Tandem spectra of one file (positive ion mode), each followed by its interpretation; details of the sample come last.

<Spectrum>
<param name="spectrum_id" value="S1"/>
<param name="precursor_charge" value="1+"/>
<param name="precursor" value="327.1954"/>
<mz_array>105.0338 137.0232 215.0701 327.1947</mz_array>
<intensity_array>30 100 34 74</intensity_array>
<label>"C7H5O+ benzoyl" "C7H5O3+ (loss of C14H22)" "C13H11O3+ (piece *Oc1ccc(C(=O)c2ccccc2)c(O)c1)" "precursor"</label>
</Spectrum>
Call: Level 2: Octabenzone | C21H26O3 | [M+H]+ | CCCCCCCCOc1ccc(C(=O)c2ccccc2)c(O)c1 Stereochemistry is not determined. It comes off at 8.6 min.

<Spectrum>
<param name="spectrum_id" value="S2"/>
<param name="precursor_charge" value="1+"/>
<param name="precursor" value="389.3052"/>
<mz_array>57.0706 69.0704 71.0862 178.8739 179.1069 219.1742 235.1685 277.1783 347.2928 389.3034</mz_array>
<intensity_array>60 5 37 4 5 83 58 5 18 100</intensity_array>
<label>"C4H9+" "C5H9+" "C5H11+" "" "C11H15O2+" "C15H23O+ (loss of C10H18O2)" "C15H23O2+ (loss of C10H18O)" "" "" "precursor"</label>
</Spectrum>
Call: The ion is C25H41O3+. It comes off at 8.4 min.

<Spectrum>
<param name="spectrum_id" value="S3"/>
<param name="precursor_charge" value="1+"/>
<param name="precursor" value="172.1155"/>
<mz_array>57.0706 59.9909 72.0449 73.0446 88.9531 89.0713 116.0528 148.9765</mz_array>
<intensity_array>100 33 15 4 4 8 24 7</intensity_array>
<label>"C4H9+ (loss of C5H9NS)" "CH2NS+ (loss of C8H16)" "" "" "" "" "C5H10NS+ (loss of C4H8)" ""</label>
</Spectrum>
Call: Ion C9H18NS+, likely [M+H]+ of C9H17NS; structure open. It comes off at 8.5 min.
Candidates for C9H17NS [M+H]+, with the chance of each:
  0.12 1-isothiocyanato-2,4,4-trimethylpentane, CC(CN=C=S)CC(C)(C)C
  0.11 1-isothiocyanatooctane, CCCCCCCCN=C=S
  0.09 CC(C)CCCCCN=C=S (in silico)
  0.03 1-isothiocyanato-2-methylheptane, CCCCCC(C)CN=C=S
  0.65 other

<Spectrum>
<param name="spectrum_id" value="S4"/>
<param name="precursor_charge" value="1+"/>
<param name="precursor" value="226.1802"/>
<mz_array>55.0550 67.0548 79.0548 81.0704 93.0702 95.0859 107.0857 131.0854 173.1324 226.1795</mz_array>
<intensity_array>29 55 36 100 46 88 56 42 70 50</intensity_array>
<label>"C4H7+ (loss of C9H17NO2)" "C5H7+ (loss of C8H17NO2)" "C6H7+ (loss of C7H17NO2)" "C6H9+ (loss of C7H15NO2)" "C7H9+ (loss of C6H15NO2)" "C7H11+ (loss of C6H13NO2)" "C8H11+ (loss of C5H13NO2)" "C10H11+ (loss of C3H13NO2)" "C13H17+ (loss of 2 H2O + NH3)" "precursor"</label>
</Spectrum>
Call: The ion is C13H24NO2+. It comes off at 8.4 min.

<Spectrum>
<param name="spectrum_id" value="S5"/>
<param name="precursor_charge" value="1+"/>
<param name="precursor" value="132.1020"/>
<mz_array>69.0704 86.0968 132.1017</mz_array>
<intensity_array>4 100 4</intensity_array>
<label>"" "C5H12N+ (loss of CH2O2)" "precursor"</label>
</Spectrum>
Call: Ion C6H14NO2+, likely [M+H]+ of C6H13NO2; structure open. Class: Carboxylic acids and derivatives. It comes off at 8.8 min.
Candidates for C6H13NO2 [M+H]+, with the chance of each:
  0.30 Norleucine, CCCCC(N)C(=O)O
  0.16 Leucine, CC(C)CC(N)C(=O)O
  0.03 Isoleucine, CCC(C)C(N)C(=O)O
  0.51 other

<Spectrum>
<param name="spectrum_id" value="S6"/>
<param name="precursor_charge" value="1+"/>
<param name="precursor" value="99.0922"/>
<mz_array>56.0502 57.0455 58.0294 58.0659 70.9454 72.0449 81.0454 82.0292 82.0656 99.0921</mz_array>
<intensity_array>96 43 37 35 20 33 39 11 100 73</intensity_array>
<label>"C3H6N+ (loss of C2H5N)" "C2H5N2+ (loss of C3H6)" "" "C3H8N+ (loss of C2H3N)" "" "" "" "" "C5H8N+ (loss of NH3)" "precursor"</label>
</Spectrum>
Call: The ion is C5H11N2+. It comes off at 9.1 min.

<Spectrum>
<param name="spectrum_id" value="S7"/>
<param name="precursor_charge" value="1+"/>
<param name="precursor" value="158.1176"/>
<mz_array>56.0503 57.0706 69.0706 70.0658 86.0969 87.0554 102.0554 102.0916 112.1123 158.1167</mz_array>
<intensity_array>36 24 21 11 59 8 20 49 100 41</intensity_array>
<label>"C3H6N+ (loss of C5H10O2)" "C4H9+ (loss of C4H7NO2)" "C5H9+ (loss of C3H7NO2)" "C4H8N+ (loss of C4H8O2)" "C5H12N+ (loss of C3H4O2)" "" "C4H8NO2+ (loss of C4H8)" "C5H12NO+ (loss of C3H4O)" "C7H14N+ (loss of CH2O2)" "precursor"</label>
</Spectrum>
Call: Ion C8H16NO2+, likely [M+H]+ of C8H15NO2; structure open. It comes off at 9.1 min.

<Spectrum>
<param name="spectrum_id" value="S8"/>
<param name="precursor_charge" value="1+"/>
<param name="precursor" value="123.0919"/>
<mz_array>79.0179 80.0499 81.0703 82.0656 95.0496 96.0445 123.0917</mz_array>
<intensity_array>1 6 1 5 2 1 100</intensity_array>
<label>"" "C5H6N+ (loss of C2H5N)" "C6H9+ (loss of CH2N2)" "C5H8N+ (loss of C2H3N)" "" "" "precursor"</label>
</Spectrum>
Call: The ion is C7H11N2+. It comes off at 8.8 min.

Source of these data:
Mass spectrometer: Q Exactive Plus
Method: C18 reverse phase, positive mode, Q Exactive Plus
Run type: blank
Dataset: Universtiy of Oklahoma USA soils 2019
Repository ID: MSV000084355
